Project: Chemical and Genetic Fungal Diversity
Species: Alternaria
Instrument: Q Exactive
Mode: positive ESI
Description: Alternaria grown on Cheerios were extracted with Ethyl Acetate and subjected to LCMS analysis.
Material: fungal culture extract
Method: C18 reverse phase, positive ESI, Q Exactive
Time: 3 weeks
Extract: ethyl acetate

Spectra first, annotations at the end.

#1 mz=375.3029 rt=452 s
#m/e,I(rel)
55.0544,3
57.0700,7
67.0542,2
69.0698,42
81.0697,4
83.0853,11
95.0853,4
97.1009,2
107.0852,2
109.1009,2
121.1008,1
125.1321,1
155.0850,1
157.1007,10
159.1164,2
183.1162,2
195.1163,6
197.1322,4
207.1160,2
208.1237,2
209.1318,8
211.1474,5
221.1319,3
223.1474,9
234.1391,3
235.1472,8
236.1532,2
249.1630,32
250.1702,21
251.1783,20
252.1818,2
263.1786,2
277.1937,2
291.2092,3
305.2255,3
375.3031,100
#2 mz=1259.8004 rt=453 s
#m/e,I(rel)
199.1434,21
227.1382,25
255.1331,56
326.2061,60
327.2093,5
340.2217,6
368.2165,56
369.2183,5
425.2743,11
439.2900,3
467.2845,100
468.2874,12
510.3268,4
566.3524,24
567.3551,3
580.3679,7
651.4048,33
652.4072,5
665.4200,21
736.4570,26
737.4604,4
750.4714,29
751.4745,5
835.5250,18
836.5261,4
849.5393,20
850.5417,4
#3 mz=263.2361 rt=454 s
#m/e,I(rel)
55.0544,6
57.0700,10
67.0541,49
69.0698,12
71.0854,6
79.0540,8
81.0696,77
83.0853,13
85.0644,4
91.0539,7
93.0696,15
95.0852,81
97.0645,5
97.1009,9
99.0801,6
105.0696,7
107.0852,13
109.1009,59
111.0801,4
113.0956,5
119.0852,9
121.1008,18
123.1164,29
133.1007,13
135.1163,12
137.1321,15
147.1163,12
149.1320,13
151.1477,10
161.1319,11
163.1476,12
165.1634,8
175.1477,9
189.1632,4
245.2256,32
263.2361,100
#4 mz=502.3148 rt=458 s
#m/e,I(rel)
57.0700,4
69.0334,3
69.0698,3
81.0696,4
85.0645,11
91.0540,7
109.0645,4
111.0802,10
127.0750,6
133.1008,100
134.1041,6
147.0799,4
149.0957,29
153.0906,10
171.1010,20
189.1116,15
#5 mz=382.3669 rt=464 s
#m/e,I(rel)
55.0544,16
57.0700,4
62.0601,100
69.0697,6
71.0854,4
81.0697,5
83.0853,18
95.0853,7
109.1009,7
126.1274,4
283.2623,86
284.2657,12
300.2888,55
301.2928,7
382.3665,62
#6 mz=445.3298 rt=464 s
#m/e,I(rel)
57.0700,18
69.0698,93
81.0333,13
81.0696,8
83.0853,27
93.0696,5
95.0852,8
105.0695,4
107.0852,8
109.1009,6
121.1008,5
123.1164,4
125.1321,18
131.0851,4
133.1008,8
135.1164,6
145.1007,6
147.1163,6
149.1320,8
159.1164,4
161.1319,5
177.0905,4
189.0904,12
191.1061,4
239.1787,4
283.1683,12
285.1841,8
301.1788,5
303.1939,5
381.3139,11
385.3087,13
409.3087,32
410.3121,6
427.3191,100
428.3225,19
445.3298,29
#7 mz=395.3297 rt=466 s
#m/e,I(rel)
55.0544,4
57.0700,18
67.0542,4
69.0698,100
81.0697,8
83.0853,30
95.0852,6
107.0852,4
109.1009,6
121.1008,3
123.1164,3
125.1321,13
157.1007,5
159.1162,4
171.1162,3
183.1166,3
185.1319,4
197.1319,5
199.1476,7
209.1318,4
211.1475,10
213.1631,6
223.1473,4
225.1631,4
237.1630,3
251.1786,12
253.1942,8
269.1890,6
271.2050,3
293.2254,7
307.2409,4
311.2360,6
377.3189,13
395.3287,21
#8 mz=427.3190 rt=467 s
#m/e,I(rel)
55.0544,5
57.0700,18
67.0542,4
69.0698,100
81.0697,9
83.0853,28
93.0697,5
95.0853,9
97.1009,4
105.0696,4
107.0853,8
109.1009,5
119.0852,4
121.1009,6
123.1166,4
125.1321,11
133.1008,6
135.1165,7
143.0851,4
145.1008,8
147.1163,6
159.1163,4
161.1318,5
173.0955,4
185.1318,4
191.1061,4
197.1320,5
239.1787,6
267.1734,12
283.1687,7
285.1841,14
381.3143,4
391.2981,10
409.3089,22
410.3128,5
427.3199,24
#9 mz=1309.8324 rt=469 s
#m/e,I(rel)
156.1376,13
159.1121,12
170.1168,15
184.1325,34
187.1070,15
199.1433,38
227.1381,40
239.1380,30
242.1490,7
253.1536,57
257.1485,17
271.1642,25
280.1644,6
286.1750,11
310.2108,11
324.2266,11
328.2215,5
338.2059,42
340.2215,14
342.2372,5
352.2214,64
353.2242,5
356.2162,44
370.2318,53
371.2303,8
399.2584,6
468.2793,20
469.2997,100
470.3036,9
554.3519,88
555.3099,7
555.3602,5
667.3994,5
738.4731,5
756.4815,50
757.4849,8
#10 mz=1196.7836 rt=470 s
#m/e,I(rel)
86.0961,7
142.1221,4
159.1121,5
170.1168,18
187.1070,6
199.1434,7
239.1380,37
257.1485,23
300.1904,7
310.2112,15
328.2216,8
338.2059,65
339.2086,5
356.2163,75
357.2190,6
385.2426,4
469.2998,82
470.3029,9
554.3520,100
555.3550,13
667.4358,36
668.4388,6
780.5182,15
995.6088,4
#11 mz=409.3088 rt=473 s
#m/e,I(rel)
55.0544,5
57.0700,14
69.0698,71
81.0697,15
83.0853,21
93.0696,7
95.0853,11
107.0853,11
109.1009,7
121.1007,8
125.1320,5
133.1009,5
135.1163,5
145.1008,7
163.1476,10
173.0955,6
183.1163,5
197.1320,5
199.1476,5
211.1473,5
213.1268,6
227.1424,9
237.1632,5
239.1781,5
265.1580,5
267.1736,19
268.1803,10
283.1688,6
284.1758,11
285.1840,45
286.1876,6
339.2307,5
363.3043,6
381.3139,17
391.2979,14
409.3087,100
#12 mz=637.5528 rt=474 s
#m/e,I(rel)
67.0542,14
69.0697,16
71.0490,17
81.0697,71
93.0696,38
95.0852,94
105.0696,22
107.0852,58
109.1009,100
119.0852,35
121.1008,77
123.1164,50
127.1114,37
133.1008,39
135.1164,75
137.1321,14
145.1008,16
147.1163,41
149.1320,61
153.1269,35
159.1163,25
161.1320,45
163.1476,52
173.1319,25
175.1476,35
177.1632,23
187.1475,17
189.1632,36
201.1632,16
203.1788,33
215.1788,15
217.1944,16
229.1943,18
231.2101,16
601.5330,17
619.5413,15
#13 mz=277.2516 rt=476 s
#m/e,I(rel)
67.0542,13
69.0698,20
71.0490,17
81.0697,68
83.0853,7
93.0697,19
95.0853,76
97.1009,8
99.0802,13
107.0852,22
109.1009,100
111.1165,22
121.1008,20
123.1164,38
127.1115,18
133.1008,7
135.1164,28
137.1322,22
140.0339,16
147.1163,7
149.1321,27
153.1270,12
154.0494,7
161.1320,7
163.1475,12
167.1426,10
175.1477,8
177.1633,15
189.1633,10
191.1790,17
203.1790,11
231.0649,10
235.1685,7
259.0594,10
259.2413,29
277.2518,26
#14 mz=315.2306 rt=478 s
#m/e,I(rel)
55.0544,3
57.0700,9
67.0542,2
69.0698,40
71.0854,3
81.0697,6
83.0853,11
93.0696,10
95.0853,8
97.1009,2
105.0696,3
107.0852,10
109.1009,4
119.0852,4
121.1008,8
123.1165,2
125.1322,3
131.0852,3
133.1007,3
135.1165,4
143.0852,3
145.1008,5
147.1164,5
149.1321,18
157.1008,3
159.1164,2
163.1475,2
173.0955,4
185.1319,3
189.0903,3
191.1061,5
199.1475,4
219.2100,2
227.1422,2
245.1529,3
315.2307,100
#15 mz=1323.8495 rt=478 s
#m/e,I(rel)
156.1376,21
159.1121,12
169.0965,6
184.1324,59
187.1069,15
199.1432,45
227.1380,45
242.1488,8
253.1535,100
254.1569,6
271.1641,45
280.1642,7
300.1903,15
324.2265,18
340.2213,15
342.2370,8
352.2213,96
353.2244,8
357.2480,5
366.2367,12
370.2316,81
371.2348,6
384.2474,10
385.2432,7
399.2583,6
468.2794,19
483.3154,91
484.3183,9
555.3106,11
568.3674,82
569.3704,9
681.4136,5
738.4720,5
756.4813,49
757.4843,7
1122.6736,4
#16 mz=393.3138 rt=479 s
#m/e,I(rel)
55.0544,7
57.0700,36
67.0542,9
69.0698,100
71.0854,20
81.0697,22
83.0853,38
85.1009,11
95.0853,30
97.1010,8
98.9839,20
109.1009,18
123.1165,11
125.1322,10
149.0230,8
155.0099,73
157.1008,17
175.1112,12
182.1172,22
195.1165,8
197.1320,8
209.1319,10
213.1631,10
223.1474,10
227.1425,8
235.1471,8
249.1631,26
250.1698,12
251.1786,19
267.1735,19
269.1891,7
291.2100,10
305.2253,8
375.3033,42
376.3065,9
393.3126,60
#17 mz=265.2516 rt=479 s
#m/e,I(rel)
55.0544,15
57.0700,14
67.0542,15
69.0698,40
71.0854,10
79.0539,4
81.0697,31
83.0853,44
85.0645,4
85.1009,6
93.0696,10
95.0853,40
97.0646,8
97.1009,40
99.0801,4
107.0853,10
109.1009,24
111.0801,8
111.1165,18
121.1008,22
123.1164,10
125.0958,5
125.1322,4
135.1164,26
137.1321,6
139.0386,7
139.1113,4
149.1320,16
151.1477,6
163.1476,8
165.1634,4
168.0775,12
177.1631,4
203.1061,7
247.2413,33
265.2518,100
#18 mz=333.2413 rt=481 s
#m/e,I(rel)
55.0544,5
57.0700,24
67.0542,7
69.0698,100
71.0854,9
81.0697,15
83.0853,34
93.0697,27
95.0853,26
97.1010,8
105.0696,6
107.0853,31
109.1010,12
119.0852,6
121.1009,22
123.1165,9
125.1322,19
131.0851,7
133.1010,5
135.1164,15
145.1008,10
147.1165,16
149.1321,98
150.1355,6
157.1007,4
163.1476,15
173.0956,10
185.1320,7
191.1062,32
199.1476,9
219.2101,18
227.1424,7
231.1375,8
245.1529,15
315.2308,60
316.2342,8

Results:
1 (375.3029): The ion is C28H39+.
Fragment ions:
375.3031 precursor
305.2255 C23H29+ (loss of C5H10)
291.2092 C22H27+ (loss of C6H12)
277.1937 C21H25+ (loss of C7H14)
263.1786 C20H23+
251.1783 C19H23+
250.1702 C19H22+•
249.1630 C19H21+
235.1472 C18H19+
223.1474 C17H19+
221.1319 C17H17+
211.1474 C16H19+
209.1318 C16H17+
207.1160 C16H15+
197.1322 C15H17+
195.1163 C15H15+
183.1162 C14H15+
159.1164 C12H15+
157.1007 C12H13+
109.1009 C8H13+
107.0852 C8H11+
95.0853 C7H11+
83.0853 C6H11+
81.0697 C6H9+
69.0698 C5H9+
67.0542 C5H7+
57.0700 C4H9+
55.0544 C4H7+
2 (1259.8004): Unknown.
3 (263.2361): The ion is C18H31O+.
Fragment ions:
263.2361 precursor
245.2256 C18H29+ (loss of H2O)
189.1632 C14H21+ (loss of C4H10O)
175.1477 C13H19+ (loss of C5H12O)
165.1634 C12H21+ (loss of C6H10O)
163.1476 C12H19+
161.1319 C12H17+
151.1477 C11H19+
149.1320 C11H17+
147.1163 C11H15+
137.1321 C10H17+
135.1163 C10H15+
133.1007 C10H13+
123.1164 C9H15+
119.0852 C9H11+
113.0956 C7H13O+
111.0801 C7H11O+
109.1009 C8H13+
107.0852 C8H11+
105.0696 C8H9+
99.0801 C6H11O+
97.1009 C7H13+
97.0645 C6H9O+
95.0852 C7H11+
93.0696 C7H9+
91.0539 C7H7+
85.0644 C5H9O+
83.0853 C6H11+
81.0696 C6H9+
79.0540 C6H7+
71.0854 C5H11+
69.0698 C5H9+
67.0541 C5H7+
57.0700 C4H9+
55.0544 C4H7+
4 (502.3148): C29H40O6, [M+NH4]+: CCCc1ccc(C2OC(C(O)CO)C3OC(c4ccc(CCC)cc4)OC(CCC)C3O2)cc1 or an isomer (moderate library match). Compound class: Benzenoids / Benzene and substituted derivatives.
Fragment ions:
189.1116 C9H17O4+
171.1010 C9H15O3+
153.0906 C9H13O2+
149.0957 C10H13O+
147.0799 C10H11O+
133.1008 C10H13+
109.0645 C7H9O+
91.0540 C7H7+
85.0645 C5H9O+
5 (382.3669): Fragments are those of a N-acylethanolamine. Mass fits NAE 22:1, C24H47NO2, as [M+H]+.
Fragment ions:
382.3665 precursor
300.2888 C18H38NO2+ (loss of C6H10)
283.2623 C18H35O2+ (loss of C6H13N)
126.1274 C8H16N+
109.1009 C8H13+
95.0853 C7H11+
83.0853 C6H11+
81.0697 C6H9+
69.0697 C5H9+
62.0601 C2H8NO+
55.0544 C4H7+
6 (445.3298): The ion is C28H45O4+.
Fragment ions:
445.3298 precursor
427.3191 C28H43O3+ (loss of H2O)
409.3087 C28H41O2+ (loss of 2 H2O)
385.3087 C26H41O2+ (loss of C2H4O2)
381.3139 C27H41O+ (loss of CH2O2 + H2O)
303.1939 C19H27O3+
301.1788 C19H25O3+
285.1841 C19H25O2+
189.0904 C12H13O2+
177.0905 C11H13O2+
161.1319 C12H17+
149.1320 C11H17+
147.1163 C11H15+
145.1007 C11H13+
135.1164 C10H15+
133.1008 C10H13+
125.1321 C9H17+
123.1164 C9H15+
109.1009 C8H13+
107.0852 C8H11+
105.0695 C8H9+
95.0852 C7H11+
93.0696 C7H9+
83.0853 C6H11+
81.0696 C6H9+
81.0333 C5H5O+
69.0698 C5H9+
57.0700 C4H9+
7 (395.3297): The ion is C28H43O+. Class: Steroids and steroid derivatives.
Fragment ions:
395.3287 precursor
377.3189 C28H41+ (loss of H2O)
311.2360 C22H31O+ (loss of C6H12)
293.2254 C22H29+
269.1890 C19H25O+
253.1942 C19H25+
251.1786 C19H23+
213.1631 C16H21+
211.1475 C16H19+
199.1476 C15H19+
197.1319 C15H17+
185.1319 C14H17+
157.1007 C12H13+
125.1321 C9H17+
109.1009 C8H13+
95.0852 C7H11+
83.0853 C6H11+
81.0697 C6H9+
69.0698 C5H9+
67.0542 C5H7+
57.0700 C4H9+
55.0544 C4H7+
8 (427.3190): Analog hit: Ergosterol peroxide | CC(C)C(C)C=CC(C)C1CCC2C1(C)CCC1C23C=CC2(CC(O)CCC12C)OO3 | [M+H]+ | delta -2.0157 | -H2. So [M+H]+ of C28H42O3. The formula is firmer than the structure. Possibly an in-source product of 6.
Fragment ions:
427.3199 precursor
409.3089 C28H41O2+ (loss of H2O)
391.2981 C28H39O+ (loss of 2 H2O)
267.1734 C19H23O+
197.1320 C15H17+
191.1061 C12H15O2+
185.1318 C14H17+
173.0955 C12H13O+
161.1318 C12H17+
159.1163 C12H15+
147.1163 C11H15+
145.1008 C11H13+
143.0851 C11H11+
135.1165 C10H15+
133.1008 C10H13+
123.1166 C9H15+
119.0852 C9H11+
109.1009 C8H13+
107.0853 C8H11+
105.0696 C8H9+
97.1009 C7H13+
95.0853 C7H11+
93.0697 C7H9+
83.0853 C6H11+
81.0697 C6H9+
69.0698 C5H9+
67.0542 C5H7+
57.0700 C4H9+
55.0544 C4H7+
9 (1309.8324): Unassigned.
10 (1196.7836): Not annotated.
11 (409.3088): The ion is C28H41O2+.
Fragment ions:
409.3087 precursor
391.2979 C28H39O+ (loss of H2O)
381.3139 C27H41O+ (loss of CO)
363.3043 C27H39+ (loss of CH2O2)
339.2307 C23H31O2+ (loss of C5H10)
285.1840 C19H25O2+
284.1758 C19H24O2+•
283.1688 C19H23O2+
268.1803 C19H24O+•
267.1736 C19H23O+
265.1580 C19H21O+
239.1781 C18H23+
237.1632 C18H21+
227.1424 C16H19O+
213.1268 C15H17O+
211.1473 C16H19+
199.1476 C15H19+
197.1320 C15H17+
183.1163 C14H15+
173.0955 C12H13O+
163.1476 C12H19+
145.1008 C11H13+
135.1163 C10H15+
133.1009 C10H13+
125.1320 C9H17+
109.1009 C8H13+
107.0853 C8H11+
95.0853 C7H11+
93.0696 C7H9+
83.0853 C6H11+
81.0697 C6H9+
69.0698 C5H9+
57.0700 C4H9+
55.0544 C4H7+
12 (637.5528): Level 4: C43H72O3 | [M+H]+.
Fragment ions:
619.5413 C43H71O2+ (loss of H2O)
601.5330 C43H69O+ (loss of 2 H2O)
231.2101 C17H27+
229.1943 C17H25+
217.1944 C16H25+
215.1788 C16H23+
203.1788 C15H23+
201.1632 C15H21+
189.1632 C14H21+
187.1475 C14H19+
177.1632 C13H21+
175.1476 C13H19+
173.1319 C13H17+
163.1476 C12H19+
161.1320 C12H17+
159.1163 C12H15+
153.1269 C10H17O+
149.1320 C11H17+
147.1163 C11H15+
145.1008 C11H13+
137.1321 C10H17+
135.1164 C10H15+
133.1008 C10H13+
127.1114 C8H15O+
123.1164 C9H15+
119.0852 C9H11+
109.1009 C8H13+
107.0852 C8H11+
105.0696 C8H9+
95.0852 C7H11+
93.0696 C7H9+
81.0697 C6H9+
71.0490 C4H7O+
69.0697 C5H9+
67.0542 C5H7+
13 (277.2516): The ion is C19H33O+.
Fragment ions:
277.2518 precursor
259.2413 C19H31+ (loss of H2O)
203.1790 C15H23+ (loss of C4H10O)
191.1790 C14H23+ (loss of C5H10O)
189.1633 C14H21+ (loss of C5H12O)
177.1633 C13H21+
175.1477 C13H19+
167.1426 C11H19O+
163.1475 C12H19+
161.1320 C12H17+
153.1270 C10H17O+
149.1321 C11H17+
147.1163 C11H15+
137.1322 C10H17+
135.1164 C10H15+
133.1008 C10H13+
127.1115 C8H15O+
123.1164 C9H15+
111.1165 C8H15+
109.1009 C8H13+
107.0852 C8H11+
99.0802 C6H11O+
97.1009 C7H13+
95.0853 C7H11+
93.0697 C7H9+
83.0853 C6H11+
81.0697 C6H9+
71.0490 C4H7O+
69.0698 C5H9+
67.0542 C5H7+
14 (315.2306): The ion is C21H31O2+.
Fragment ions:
315.2307 precursor
245.1529 C16H21O2+ (loss of C5H10)
227.1422 C16H19O+ (loss of C5H12O)
219.2100 C16H27+ (loss of C5H4O2)
199.1475 C15H19+
191.1061 C12H15O2+
189.0903 C12H13O2+
185.1319 C14H17+
173.0955 C12H13O+
163.1475 C12H19+
159.1164 C12H15+
157.1008 C12H13+
149.1321 C11H17+
147.1164 C11H15+
145.1008 C11H13+
143.0852 C11H11+
135.1165 C10H15+
133.1007 C10H13+
131.0852 C10H11+
125.1322 C9H17+
123.1165 C9H15+
119.0852 C9H11+
109.1009 C8H13+
107.0852 C8H11+
105.0696 C8H9+
97.1009 C7H13+
95.0853 C7H11+
93.0696 C7H9+
83.0853 C6H11+
81.0697 C6H9+
71.0854 C5H11+
69.0698 C5H9+
67.0542 C5H7+
57.0700 C4H9+
55.0544 C4H7+
15 (1323.8495): Not annotated.
16 (393.3138): The ion is C28H41O+.
Fragment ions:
393.3126 precursor
375.3033 C28H39+ (loss of H2O)
305.2253 C23H29+ (loss of C5H12O)
291.2100 C22H27+
269.1891 C19H25O+
267.1735 C19H23O+
251.1786 C19H23+
250.1698 C19H22+•
249.1631 C19H21+
235.1471 C18H19+
227.1425 C16H19O+
223.1474 C17H19+
213.1631 C16H21+
209.1319 C16H17+
197.1320 C15H17+
195.1165 C15H15+
175.1112 C12H15O+
157.1008 C12H13+
125.1322 C9H17+
123.1165 C9H15+
109.1009 C8H13+
97.1010 C7H13+
95.0853 C7H11+
85.1009 C6H13+
83.0853 C6H11+
81.0697 C6H9+
71.0854 C5H11+
69.0698 C5H9+
67.0542 C5H7+
57.0700 C4H9+
55.0544 C4H7+
17 (265.2516): The ion is C18H33O+. Class: Fatty Acyls.
Fragment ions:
265.2518 precursor
247.2413 C18H31+ (loss of H2O)
177.1631 C13H21+ (loss of C5H12O)
165.1634 C12H21+
163.1476 C12H19+
151.1477 C11H19+
149.1320 C11H17+
139.1113 C9H15O+
137.1321 C10H17+
135.1164 C10H15+
125.1322 C9H17+
125.0958 C8H13O+
123.1164 C9H15+
111.1165 C8H15+
111.0801 C7H11O+
109.1009 C8H13+
107.0853 C8H11+
99.0801 C6H11O+
97.1009 C7H13+
97.0646 C6H9O+
95.0853 C7H11+
93.0696 C7H9+
85.1009 C6H13+
85.0645 C5H9O+
83.0853 C6H11+
81.0697 C6H9+
79.0539 C6H7+
71.0854 C5H11+
69.0698 C5H9+
67.0542 C5H7+
57.0700 C4H9+
55.0544 C4H7+
18 (333.2413): Ion C21H33O3+, likely [M+H]+ of C21H32O3; structure open. Class: Prenol lipids.
Fragment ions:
315.2308 C21H31O2+ (loss of H2O)
245.1529 C16H21O2+ (loss of C5H12O)
231.1375 C15H19O2+
219.2101 C16H27+
199.1476 C15H19+
191.1062 C12H15O2+
185.1320 C14H17+
173.0956 C12H13O+
163.1476 C12H19+
157.1007 C12H13+
149.1321 C11H17+
147.1165 C11H15+
145.1008 C11H13+
135.1164 C10H15+
133.1010 C10H13+
131.0851 C10H11+
125.1322 C9H17+
123.1165 C9H15+
119.0852 C9H11+
109.1010 C8H13+
107.0853 C8H11+
105.0696 C8H9+
97.1010 C7H13+
95.0853 C7H11+
93.0697 C7H9+
83.0853 C6H11+
81.0697 C6H9+
71.0854 C5H11+
69.0698 C5H9+
67.0542 C5H7+
57.0700 C4H9+
55.0544 C4H7+
Possible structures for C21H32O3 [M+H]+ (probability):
Demethylincisterol A3, CC(C)C(C)C=CC(C)C1CCC2C3=CC(=O)OC3(O)CCC21C 0.33
Camphosterol A, CC(C=CC(C)C1CCC2C3=CC(=O)OC3CCC21C)C(C)CO 0.12
Fusariumin C, CCC(C)C(C)C=CC(C)C1CCC2=C(C(=O)O)C(=O)CCC21C 0.05
Fusosteride A, CC(C)C(C)C=CC(C)C1CCC2=C(CC(=O)O)C(=O)CCC21C 0.05
none of these 0.45
